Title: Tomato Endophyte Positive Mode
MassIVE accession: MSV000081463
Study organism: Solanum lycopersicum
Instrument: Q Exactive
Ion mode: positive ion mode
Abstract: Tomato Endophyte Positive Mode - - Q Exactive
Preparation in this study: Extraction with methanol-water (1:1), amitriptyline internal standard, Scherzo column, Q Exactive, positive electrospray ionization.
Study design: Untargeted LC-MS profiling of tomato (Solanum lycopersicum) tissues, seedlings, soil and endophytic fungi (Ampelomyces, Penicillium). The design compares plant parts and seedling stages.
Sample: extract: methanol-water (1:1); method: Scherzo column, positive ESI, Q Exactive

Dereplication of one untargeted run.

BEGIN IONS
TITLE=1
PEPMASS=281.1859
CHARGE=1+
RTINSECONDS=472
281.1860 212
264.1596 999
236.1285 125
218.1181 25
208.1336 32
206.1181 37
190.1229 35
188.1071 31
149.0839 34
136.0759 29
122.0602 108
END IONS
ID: Composition C15H25N2O3+; not identified further. Confidence 0.96.
Peak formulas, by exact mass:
- 122.0602 C7H8NO+
- 236.1285 C13H18NO3+ loss of C2H7N
- 264.1596 C15H22NO3+ loss of NH3
- 281.1860 C15H25N2O3+ precursor

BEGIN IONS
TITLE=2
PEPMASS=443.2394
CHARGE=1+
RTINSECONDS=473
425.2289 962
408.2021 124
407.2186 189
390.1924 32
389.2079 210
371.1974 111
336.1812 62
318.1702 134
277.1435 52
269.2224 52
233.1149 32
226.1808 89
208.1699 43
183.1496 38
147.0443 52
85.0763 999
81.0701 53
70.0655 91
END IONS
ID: Formula only (level 4): C21H34N2O8, [M+H]+.
Peak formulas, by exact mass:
- 70.0655 C4H8N+
- 81.0701 C6H9+
- 85.0763 C4H9N2+
- 147.0443 C9H7O2+
- 208.1699 C13H22NO+
- 226.1808 C13H24NO2+
- 269.2224 C15H29N2O2+
- 277.1435 C16H21O4+
- 318.1702 C18H24NO4+
- 336.1812 C18H26NO5+
- 371.1974 C21H27N2O4+ loss of H8O4
- 389.2079 C21H29N2O5+ loss of 3 H2O
- 407.2186 C21H31N2O6+ loss of 2 H2O
- 408.2021 C21H30NO7+ loss of H2O + NH3
- 425.2289 C21H33N2O7+ loss of H2O

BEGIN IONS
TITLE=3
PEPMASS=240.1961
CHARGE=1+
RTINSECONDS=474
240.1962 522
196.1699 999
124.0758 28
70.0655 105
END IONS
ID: Composition C14H26NO2+; not identified further. Confidence 0.98.
Peak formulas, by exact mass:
- 70.0655 C4H8N+
- 196.1699 C12H22NO+ loss of C2H4O
- 240.1962 C14H26NO2+ precursor

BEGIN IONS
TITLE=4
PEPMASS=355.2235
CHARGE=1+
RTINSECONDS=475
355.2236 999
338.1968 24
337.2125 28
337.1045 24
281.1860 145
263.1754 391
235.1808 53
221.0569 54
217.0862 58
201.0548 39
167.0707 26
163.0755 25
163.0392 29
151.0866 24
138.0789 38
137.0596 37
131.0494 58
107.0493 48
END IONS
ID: Ion formula probably C18H31N2O5+. Confidence 0.58.
Peak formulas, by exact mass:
- 107.0493 C7H7O+
- 131.0494 C9H7O+
- 137.0596 C8H9O2+
- 151.0866 C8H11N2O+
- 163.0392 C9H7O3+
- 163.0755 C10H11O2+
- 167.0707 C9H11O3+
- 235.1808 C14H23N2O+
- 263.1754 C15H23N2O2+ loss of C3H8O3
- 281.1860 C15H25N2O3+ loss of C3H6O2
- 337.2125 C18H29N2O4+ loss of H2O
- 338.1968 C18H28NO5+ loss of NH3
- 355.2236 C18H31N2O5+ precursor

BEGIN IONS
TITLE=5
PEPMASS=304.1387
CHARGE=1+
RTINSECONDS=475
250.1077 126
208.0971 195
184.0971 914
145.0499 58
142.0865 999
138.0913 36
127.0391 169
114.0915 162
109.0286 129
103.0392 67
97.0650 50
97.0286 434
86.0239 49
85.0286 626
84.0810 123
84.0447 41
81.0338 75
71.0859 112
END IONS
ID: Composition C13H22NO7+; not identified further. Confidence 0.98.
Peak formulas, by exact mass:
- 71.0859 C5H11+
- 81.0338 C5H5O+
- 84.0447 C4H6NO+
- 84.0810 C5H10N+
- 85.0286 C4H5O2+
- 86.0239 C3H4NO2+
- 97.0286 C5H5O2+
- 97.0650 C6H9O+
- 103.0392 C4H7O3+
- 109.0286 C6H5O2+
- 114.0915 C6H12NO+
- 127.0391 C6H7O3+
- 142.0865 C7H12NO2+
- 145.0499 C6H9O4+
- 184.0971 C9H14NO3+
- 208.0971 C11H14NO3+ loss of C2H8O4
- 250.1077 C13H16NO4+ loss of 3 H2O

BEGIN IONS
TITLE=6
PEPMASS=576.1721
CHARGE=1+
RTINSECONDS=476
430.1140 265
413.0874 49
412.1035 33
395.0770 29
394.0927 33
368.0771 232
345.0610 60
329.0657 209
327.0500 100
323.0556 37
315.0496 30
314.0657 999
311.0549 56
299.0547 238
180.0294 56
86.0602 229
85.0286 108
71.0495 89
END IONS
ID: Composition C27H30NO13+; not identified further. This ion alone may not settle the call. Confidence 0.94.
Peak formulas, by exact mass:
- 71.0495 C4H7O+
- 85.0286 C4H5O2+
- 86.0602 C4H8NO+
- 180.0294 C8H6NO4+
- 299.0547 C16H11O6+
- 311.0549 C17H11O6+
- 314.0657 C16H12NO6+
- 327.0500 C17H11O7+
- 329.0657 C17H13O7+
- 345.0610 C17H13O8+
- 368.0771 C19H14NO7+
- 413.0874 C21H17O9+
- 430.1140 C21H20NO9+

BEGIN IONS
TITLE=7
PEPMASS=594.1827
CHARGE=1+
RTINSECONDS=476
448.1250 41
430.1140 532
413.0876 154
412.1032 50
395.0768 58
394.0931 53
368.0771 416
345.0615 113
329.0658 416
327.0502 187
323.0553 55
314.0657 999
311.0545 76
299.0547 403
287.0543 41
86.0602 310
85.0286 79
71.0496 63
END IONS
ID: Composition C27H32NO14+; not identified further. Confidence 0.96.
Peak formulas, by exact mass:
- 71.0496 C4H7O+
- 85.0286 C4H5O2+
- 86.0602 C4H8NO+
- 287.0543 C15H11O6+
- 299.0547 C16H11O6+
- 311.0545 C17H11O6+
- 314.0657 C16H12NO6+
- 323.0553 C18H11O6+
- 327.0502 C17H11O7+
- 329.0658 C17H13O7+
- 345.0615 C17H13O8+
- 368.0771 C19H14NO7+
- 412.1032 C21H18NO8+
- 413.0876 C21H17O9+
- 430.1140 C21H20NO9+
- 448.1250 C21H22NO10+

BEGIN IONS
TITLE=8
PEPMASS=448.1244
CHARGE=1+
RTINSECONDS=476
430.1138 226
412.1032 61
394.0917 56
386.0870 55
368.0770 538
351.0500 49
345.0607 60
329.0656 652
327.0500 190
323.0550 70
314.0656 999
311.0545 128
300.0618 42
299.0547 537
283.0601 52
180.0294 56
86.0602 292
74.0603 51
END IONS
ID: Composition C21H22NO10+; not identified further. Likely class: Flavonoids. Confidence 1.00.
Peak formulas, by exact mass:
- 74.0603 C3H8NO+
- 86.0602 C4H8NO+
- 180.0294 C8H6NO4+
- 283.0601 C16H11O5+
- 299.0547 C16H11O6+
- 311.0545 C17H11O6+
- 314.0656 C16H12NO6+
- 323.0550 C18H11O6+
- 327.0500 C17H11O7+
- 329.0656 C17H13O7+
- 345.0607 C17H13O8+
- 351.0500 C19H11O7+ loss of C2H11NO3
- 368.0770 C19H14NO7+ loss of C2H8O3
- 386.0870 C19H16NO8+ loss of C2H6O2
- 394.0917 C21H16NO7+ loss of 3 H2O
- 412.1032 C21H18NO8+ loss of 2 H2O
- 430.1138 C21H20NO9+ loss of H2O

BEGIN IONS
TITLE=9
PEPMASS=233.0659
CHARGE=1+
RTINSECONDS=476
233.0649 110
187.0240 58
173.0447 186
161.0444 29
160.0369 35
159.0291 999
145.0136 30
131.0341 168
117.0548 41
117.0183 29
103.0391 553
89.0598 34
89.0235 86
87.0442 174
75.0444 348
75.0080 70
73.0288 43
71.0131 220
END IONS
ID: Composition C9H13O7+; not identified further. Confidence 0.95.
Peak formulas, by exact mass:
- 71.0131 C3H3O2+
- 73.0288 C3H5O2+
- 75.0080 C2H3O3+
- 75.0444 C3H7O2+
- 87.0442 C4H7O2+
- 89.0235 C3H5O3+
- 103.0391 C4H7O3+
- 117.0548 C5H9O3+
- 131.0341 C5H7O4+
- 159.0291 C6H7O5+ loss of C3H6O2
- 173.0447 C7H9O5+ loss of C2H4O2
- 187.0240 C7H7O6+ loss of C2H6O
- 233.0649 C9H13O7+ precursor

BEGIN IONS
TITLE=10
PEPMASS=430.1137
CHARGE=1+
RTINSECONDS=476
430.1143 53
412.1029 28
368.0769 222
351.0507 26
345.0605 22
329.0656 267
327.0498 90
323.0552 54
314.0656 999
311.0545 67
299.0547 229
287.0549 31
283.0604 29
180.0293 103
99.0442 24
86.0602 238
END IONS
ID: Ion formula probably C21H20NO9+. Confidence 0.79.
Peak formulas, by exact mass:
- 86.0602 C4H8NO+
- 180.0293 C8H6NO4+
- 299.0547 C16H11O6+
- 311.0545 C17H11O6+
- 314.0656 C16H12NO6+
- 323.0552 C18H11O6+
- 327.0498 C17H11O7+
- 329.0656 C17H13O7+
- 368.0769 C19H14NO7+ loss of C2H6O2
- 430.1143 C21H20NO9+ precursor

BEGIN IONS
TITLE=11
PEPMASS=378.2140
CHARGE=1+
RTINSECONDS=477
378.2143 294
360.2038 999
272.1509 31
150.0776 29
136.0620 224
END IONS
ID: Ion formula probably C18H28N5O4+. Confidence 0.51.
Peak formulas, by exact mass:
- 136.0620 C5H6N5+
- 360.2038 C18H26N5O3+ loss of H2O
- 378.2143 C18H28N5O4+ precursor

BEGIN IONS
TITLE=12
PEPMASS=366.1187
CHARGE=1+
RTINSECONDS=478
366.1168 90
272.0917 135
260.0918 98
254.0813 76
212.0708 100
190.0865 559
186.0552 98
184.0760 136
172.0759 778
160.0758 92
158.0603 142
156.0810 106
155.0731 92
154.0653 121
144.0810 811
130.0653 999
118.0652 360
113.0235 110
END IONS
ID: Composition C17H20NO8+; not identified further. Confidence 1.00.
Peak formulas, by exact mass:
- 113.0235 C5H5O3+
- 118.0652 C8H8N+
- 130.0653 C9H8N+
- 144.0810 C10H10N+
- 154.0653 C11H8N+
- 156.0810 C11H10N+
- 158.0603 C10H8NO+
- 160.0758 C10H10NO+
- 172.0759 C11H10NO+
- 184.0760 C12H10NO+
- 186.0552 C11H8NO2+
- 190.0865 C11H12NO2+
- 212.0708 C13H10NO2+
- 254.0813 C15H12NO3+
- 260.0918 C14H14NO4+
- 272.0917 C15H14NO4+ loss of C2H6O4
- 366.1168 C17H20NO8+ precursor

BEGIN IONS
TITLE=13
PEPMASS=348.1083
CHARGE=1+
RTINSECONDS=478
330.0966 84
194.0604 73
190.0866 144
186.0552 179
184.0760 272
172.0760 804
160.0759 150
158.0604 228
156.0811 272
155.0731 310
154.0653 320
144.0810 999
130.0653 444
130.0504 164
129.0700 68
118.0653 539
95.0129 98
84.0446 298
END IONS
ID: Composition C17H18NO7+; not identified further. Confidence 0.99.
Peak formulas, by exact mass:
- 84.0446 C4H6NO+
- 95.0129 C5H3O2+
- 118.0653 C8H8N+
- 129.0700 C10H9+
- 130.0504 C5H8NO3+
- 130.0653 C9H8N+
- 144.0810 C10H10N+
- 154.0653 C11H8N+
- 155.0731 C11H9N+•
- 156.0811 C11H10N+
- 158.0604 C10H8NO+
- 160.0759 C10H10NO+
- 172.0760 C11H10NO+
- 184.0760 C12H10NO+
- 186.0552 C11H8NO2+
- 190.0866 C11H12NO2+
- 194.0604 C13H8NO+
- 330.0966 C17H16NO6+ loss of H2O

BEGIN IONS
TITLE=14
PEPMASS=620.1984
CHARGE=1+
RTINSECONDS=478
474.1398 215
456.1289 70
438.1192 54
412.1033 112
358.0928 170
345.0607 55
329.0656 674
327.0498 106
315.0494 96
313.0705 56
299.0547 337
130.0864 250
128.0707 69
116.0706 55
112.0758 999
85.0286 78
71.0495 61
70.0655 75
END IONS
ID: C29H34NO14+; most likely C29H33NO14 as [M+H]+. No structure assigned. Confidence 0.93.
Peak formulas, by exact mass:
- 70.0655 C4H8N+
- 71.0495 C4H7O+
- 85.0286 C4H5O2+
- 112.0758 C6H10NO+
- 116.0706 C5H10NO2+
- 128.0707 C6H10NO2+
- 130.0864 C6H12NO2+
- 299.0547 C16H11O6+
- 313.0705 C17H13O6+
- 315.0494 C16H11O7+
- 327.0498 C17H11O7+
- 329.0656 C17H13O7+
- 345.0607 C17H13O8+
- 358.0928 C18H16NO7+
- 412.1033 C21H18NO8+
- 438.1192 C23H20NO8+
- 456.1289 C23H22NO9+
- 474.1398 C23H24NO10+

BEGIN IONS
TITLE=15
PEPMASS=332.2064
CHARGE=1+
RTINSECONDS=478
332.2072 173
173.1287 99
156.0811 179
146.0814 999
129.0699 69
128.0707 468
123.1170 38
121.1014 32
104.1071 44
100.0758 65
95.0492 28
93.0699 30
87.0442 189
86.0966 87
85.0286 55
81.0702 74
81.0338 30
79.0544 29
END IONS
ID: Ion C16H30NO6+; neutral C16H29NO6, RDBE 3; structure open.
Peak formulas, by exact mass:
- 81.0702 C6H9+
- 85.0286 C4H5O2+
- 86.0966 C5H12N+
- 87.0442 C4H7O2+
- 100.0758 C5H10NO+
- 104.1071 C5H14NO+
- 128.0707 C6H10NO2+
- 129.0699 C10H9+
- 146.0814 C6H12NO3+
- 156.0811 C11H10N+
- 332.2072 C16H30NO6+ precursor

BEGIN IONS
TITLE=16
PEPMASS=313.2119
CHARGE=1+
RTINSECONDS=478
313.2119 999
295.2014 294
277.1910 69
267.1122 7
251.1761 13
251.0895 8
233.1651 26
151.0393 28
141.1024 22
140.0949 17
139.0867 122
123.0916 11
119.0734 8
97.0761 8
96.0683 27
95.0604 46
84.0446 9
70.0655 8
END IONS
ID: Ion formula probably C16H29N2O4+. This ion alone may not settle the call. Confidence 0.75.
Peak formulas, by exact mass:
- 95.0604 C5H7N2+
- 139.0867 C7H11N2O+
- 141.1024 C7H13N2O+
- 151.0393 C8H7O3+
- 233.1651 C14H21N2O+ loss of C2H8O3
- 251.1761 C14H23N2O2+ loss of C2H6O2
- 277.1910 C16H25N2O2+ loss of 2 H2O
- 295.2014 C16H27N2O3+ loss of H2O
- 313.2119 C16H29N2O4+ precursor

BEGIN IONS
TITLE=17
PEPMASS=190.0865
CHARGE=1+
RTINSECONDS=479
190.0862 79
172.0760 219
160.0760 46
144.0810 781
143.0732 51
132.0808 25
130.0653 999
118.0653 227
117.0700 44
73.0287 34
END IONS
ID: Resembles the [M+H]+ spectrum of Indolelactic acid (O=C(O)C(O)Cc1c[nH]c2ccccc12, m/z 206.0812); the precursor differs by -O. Formula C11H11NO2, [M+H]+. Suggests one oxygen fewer (a deoxy form). Treat the relationship as a lead only. Co-elutes with 12, which gives this ion as a fragment: possibly formed in the source.
Peak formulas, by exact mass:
- 117.0700 C9H9+ loss of C2H3NO2
- 118.0653 C8H8N+ loss of C3H4O2
- 130.0653 C9H8N+ loss of C2H4O2
- 132.0808 C9H10N+ loss of C2H2O2
- 144.0810 C10H10N+ loss of CH2O2
- 160.0760 C10H10NO+ loss of CH2O
- 172.0760 C11H10NO+ loss of H2O
- 190.0862 C11H12NO2+ precursor

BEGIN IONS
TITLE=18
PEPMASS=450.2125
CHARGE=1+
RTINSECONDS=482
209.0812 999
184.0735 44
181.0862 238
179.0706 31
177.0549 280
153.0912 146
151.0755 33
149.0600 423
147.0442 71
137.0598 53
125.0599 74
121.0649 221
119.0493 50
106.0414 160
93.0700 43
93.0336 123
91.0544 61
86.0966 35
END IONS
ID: C23H32NO8+; most likely C23H28O8 as [M+NH4]+. No structure assigned. Confidence 0.96.
Peak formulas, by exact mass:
- 91.0544 C7H7+
- 93.0336 C6H5O+
- 93.0700 C7H9+
- 106.0414 C7H6O+•
- 119.0493 C8H7O+
- 121.0649 C8H9O+
- 125.0599 C7H9O2+
- 137.0598 C8H9O2+
- 147.0442 C9H7O2+
- 149.0600 C9H9O2+
- 153.0912 C9H13O2+
- 177.0549 C10H9O3+
- 181.0862 C10H13O3+
- 209.0812 C11H13O4+

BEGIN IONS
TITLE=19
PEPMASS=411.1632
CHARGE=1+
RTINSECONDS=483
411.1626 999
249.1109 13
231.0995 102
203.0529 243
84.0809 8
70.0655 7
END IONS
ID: C18H28NaO9+; most likely C18H28O9 as [M+Na]+. No structure assigned. Confidence 0.99.
Structure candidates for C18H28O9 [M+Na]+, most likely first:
- beta-Glucopyranosyl-11-hydroxyjasmonic acid, CC(C=CCC1C(=O)CCC1CC(=O)O)OC1OC(CO)C(O)C(O)C1O 10%
- CC=CC(CC1C(=O)CCC1CC(=O)O)OC1OC(CO)C(O)C(O)C1O 8%
- other 82%
Peak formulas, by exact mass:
- 203.0529 C6H12NaO6+
- 231.0995 C12H16NaO3+
- 249.1109 C12H18NaO4+
- 411.1626 C18H28NaO9+ precursor

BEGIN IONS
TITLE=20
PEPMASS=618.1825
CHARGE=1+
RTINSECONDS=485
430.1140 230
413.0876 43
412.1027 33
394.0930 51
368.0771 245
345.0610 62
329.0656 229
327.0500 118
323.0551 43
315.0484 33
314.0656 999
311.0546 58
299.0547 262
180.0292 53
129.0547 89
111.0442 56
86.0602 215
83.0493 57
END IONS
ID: Composition C29H32NO14+; not identified further. This ion alone may not settle the call. Confidence 0.96.
Peak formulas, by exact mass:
- 83.0493 C5H7O+
- 86.0602 C4H8NO+
- 111.0442 C6H7O2+
- 129.0547 C6H9O3+
- 180.0292 C8H6NO4+
- 299.0547 C16H11O6+
- 311.0546 C17H11O6+
- 314.0656 C16H12NO6+
- 323.0551 C18H11O6+
- 327.0500 C17H11O7+
- 329.0656 C17H13O7+
- 345.0610 C17H13O8+
- 368.0771 C19H14NO7+
- 394.0930 C21H16NO7+
- 413.0876 C21H17O9+
- 430.1140 C21H20NO9+

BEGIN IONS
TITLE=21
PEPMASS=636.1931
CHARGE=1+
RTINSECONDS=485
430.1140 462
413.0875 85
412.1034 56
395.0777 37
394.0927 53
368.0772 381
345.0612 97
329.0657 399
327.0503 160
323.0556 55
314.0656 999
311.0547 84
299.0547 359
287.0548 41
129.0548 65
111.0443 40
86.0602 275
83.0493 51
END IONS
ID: C29H34NO15+; most likely C29H33NO15 as [M+H]+. No structure assigned. Confidence 0.98.
Peak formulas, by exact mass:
- 83.0493 C5H7O+
- 86.0602 C4H8NO+
- 129.0548 C6H9O3+
- 287.0548 C15H11O6+
- 299.0547 C16H11O6+
- 311.0547 C17H11O6+
- 314.0656 C16H12NO6+
- 323.0556 C18H11O6+
- 327.0503 C17H11O7+
- 329.0657 C17H13O7+
- 345.0612 C17H13O8+
- 368.0772 C19H14NO7+
- 394.0927 C21H16NO7+
- 412.1034 C21H18NO8+
- 413.0875 C21H17O9+
- 430.1140 C21H20NO9+

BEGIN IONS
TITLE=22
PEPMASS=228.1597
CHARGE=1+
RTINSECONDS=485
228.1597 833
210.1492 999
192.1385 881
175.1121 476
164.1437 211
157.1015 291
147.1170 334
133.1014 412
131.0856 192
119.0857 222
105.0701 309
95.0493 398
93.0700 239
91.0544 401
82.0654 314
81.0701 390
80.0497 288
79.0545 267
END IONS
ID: Composition C12H22NO3+; not identified further. Confidence 0.99.
Peak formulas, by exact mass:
- 79.0545 C6H7+
- 80.0497 C5H6N+
- 81.0701 C6H9+
- 82.0654 C5H8N+
- 91.0544 C7H7+
- 93.0700 C7H9+
- 95.0493 C6H7O+
- 105.0701 C8H9+
- 119.0857 C9H11+
- 131.0856 C10H11+ loss of C2H11NO3
- 133.1014 C10H13+ loss of C2H9NO3
- 147.1170 C11H15+ loss of CH7NO3
- 157.1015 C12H13+ loss of H9NO3
- 164.1437 C11H18N+ loss of CH2O2 + H2O
- 175.1121 C12H15O+ loss of 2 H2O + NH3
- 192.1385 C12H18NO+ loss of 2 H2O
- 210.1492 C12H20NO2+ loss of H2O
- 228.1597 C12H22NO3+ precursor

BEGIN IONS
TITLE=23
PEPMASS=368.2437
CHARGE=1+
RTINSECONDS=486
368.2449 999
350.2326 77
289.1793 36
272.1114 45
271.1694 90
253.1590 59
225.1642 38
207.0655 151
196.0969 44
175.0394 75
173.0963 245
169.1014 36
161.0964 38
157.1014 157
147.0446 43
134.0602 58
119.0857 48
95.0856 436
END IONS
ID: Ion formula probably C20H34NO5+. Confidence 0.78.
Peak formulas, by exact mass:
- 95.0856 C7H11+
- 119.0857 C9H11+
- 134.0602 C8H8NO+
- 147.0446 C9H7O2+
- 157.1014 C12H13+
- 161.0964 C11H13O+
- 169.1014 C13H13+
- 173.0963 C12H13O+
- 175.0394 C10H7O3+
- 196.0969 C10H14NO3+
- 225.1642 C17H21+
- 253.1590 C18H21O+
- 271.1694 C18H23O2+ loss of C2H11NO3
- 289.1793 C18H25O3+ loss of C2H9NO2
- 350.2326 C20H32NO4+ loss of H2O
- 368.2449 C20H34NO5+ precursor

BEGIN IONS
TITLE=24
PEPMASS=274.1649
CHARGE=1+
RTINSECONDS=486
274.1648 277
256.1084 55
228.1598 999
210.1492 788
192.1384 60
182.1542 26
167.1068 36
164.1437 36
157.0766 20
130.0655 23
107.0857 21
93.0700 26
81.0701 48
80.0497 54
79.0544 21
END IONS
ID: C13H24NO5+; most likely C13H23NO5 as [M+H]+. No structure assigned. Confidence 0.98.
Peak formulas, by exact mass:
- 80.0497 C5H6N+
- 81.0701 C6H9+
- 192.1384 C12H18NO+ loss of CH6O4
- 210.1492 C12H20NO2+ loss of CH2O2 + H2O
- 228.1598 C12H22NO3+ loss of CH2O2
- 274.1648 C13H24NO5+ precursor

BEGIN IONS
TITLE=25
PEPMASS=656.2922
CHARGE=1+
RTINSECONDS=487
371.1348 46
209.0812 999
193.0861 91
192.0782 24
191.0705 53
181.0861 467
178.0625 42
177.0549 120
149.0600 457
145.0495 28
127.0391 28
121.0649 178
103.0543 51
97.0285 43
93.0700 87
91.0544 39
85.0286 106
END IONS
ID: C31H46NO14+; most likely C31H42O14 as [M+NH4]+. No structure assigned. Confidence 0.99.
Peak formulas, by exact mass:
- 85.0286 C4H5O2+
- 93.0700 C7H9+
- 97.0285 C5H5O2+
- 103.0543 C8H7+
- 121.0649 C8H9O+
- 149.0600 C9H9O2+
- 177.0549 C10H9O3+
- 181.0861 C10H13O3+
- 191.0705 C11H11O3+
- 193.0861 C11H13O3+
- 209.0812 C11H13O4+
- 371.1348 C17H23O9+

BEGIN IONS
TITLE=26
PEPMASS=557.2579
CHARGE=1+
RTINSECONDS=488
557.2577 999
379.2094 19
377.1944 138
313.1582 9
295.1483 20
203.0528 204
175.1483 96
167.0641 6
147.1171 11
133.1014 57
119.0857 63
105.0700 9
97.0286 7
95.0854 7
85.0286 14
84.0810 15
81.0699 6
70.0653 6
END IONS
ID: C25H42NaO12+; most likely C25H42O12 as [M+Na]+. No structure assigned. Likely class: Prenol lipids. Confidence 0.99.
Structure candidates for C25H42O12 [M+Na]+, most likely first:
- CC1=C(C=CC(C)OC2OC(CO)C(O)C(O)C2O)C(C)(C)CC(OC2OC(CO)C(O)C(O)C2O)C1 47%
- other 53%
Peak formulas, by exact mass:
- 85.0286 C4H5O2+
- 105.0700 C8H9+
- 119.0857 C9H11+
- 133.1014 C10H13+
- 147.1171 C11H15+
- 175.1483 C13H19+
- 203.0528 C6H12NaO6+
- 295.1483 C23H19+
- 377.1944 C19H30NaO6+
- 379.2094 C19H32NaO6+
- 557.2577 C25H42NaO12+ precursor

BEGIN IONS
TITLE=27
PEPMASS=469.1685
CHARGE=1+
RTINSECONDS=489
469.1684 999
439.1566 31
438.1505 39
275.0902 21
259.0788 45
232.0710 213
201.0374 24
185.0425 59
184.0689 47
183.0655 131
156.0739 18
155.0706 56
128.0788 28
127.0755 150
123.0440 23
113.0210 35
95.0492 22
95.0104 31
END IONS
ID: C20H30NaO11+; most likely C20H30O11 as [M+Na]+. No structure assigned. Confidence 1.00.
Structure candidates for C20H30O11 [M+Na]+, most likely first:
- COc1cc(C=CCO)cc(OC)c1OC(CO)COC1OC(CO)C(O)C(O)C1O 49%
- other 51%
Peak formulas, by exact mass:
- 95.0104 C3H4NaO2+
- 95.0492 C6H7O+
- 113.0210 C3H6NaO3+
- 123.0440 C7H7O2+
- 127.0755 C7H11O2+
- 155.0706 C8H11O3+
- 183.0655 C9H11O4+
- 185.0425 C6H10NaO5+
- 201.0374 C6H10NaO6+
- 232.0710 C11H13NaO4+•
- 259.0788 C9H16NaO7+
- 275.0902 C13H16NaO5+
- 438.1505 C19H27NaO10+•
- 439.1566 C19H28NaO10+ loss of CH2O
- 469.1684 C20H30NaO11+ precursor

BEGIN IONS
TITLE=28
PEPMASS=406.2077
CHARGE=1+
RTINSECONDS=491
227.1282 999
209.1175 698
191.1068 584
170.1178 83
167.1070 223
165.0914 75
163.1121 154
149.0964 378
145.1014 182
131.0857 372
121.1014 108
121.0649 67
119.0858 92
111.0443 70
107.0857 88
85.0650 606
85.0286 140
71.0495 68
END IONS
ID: Composition C18H32NO9+; not identified further. Likely class: Fatty Acyls. Confidence 1.00.
Peak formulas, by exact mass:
- 71.0495 C4H7O+
- 85.0286 C4H5O2+
- 85.0650 C5H9O+
- 107.0857 C8H11+
- 111.0443 C6H7O2+
- 119.0858 C9H11+
- 121.0649 C8H9O+
- 121.1014 C9H13+
- 131.0857 C10H11+
- 145.1014 C11H13+
- 149.0964 C10H13O+
- 163.1121 C11H15O+
- 165.0914 C10H13O2+
- 167.1070 C10H15O2+
- 170.1178 C9H16NO2+
- 191.1068 C12H15O2+
- 209.1175 C12H17O3+
- 227.1282 C12H19O4+

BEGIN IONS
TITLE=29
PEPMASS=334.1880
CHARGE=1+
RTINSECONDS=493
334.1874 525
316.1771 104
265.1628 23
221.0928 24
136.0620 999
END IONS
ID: C16H24N5O3+; most likely C16H23N5O3 as [M+H]+. No structure assigned. Confidence 0.95.
Structure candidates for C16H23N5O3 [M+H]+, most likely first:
- O=C(O)CCCCCCCCCC(=O)Nc1ncnc2nc[nH]c12 (in silico) 22%
- other 78%
Peak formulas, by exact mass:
- 136.0620 C5H6N5+
- 316.1771 C16H22N5O2+ loss of H2O
- 334.1874 C16H24N5O3+ precursor
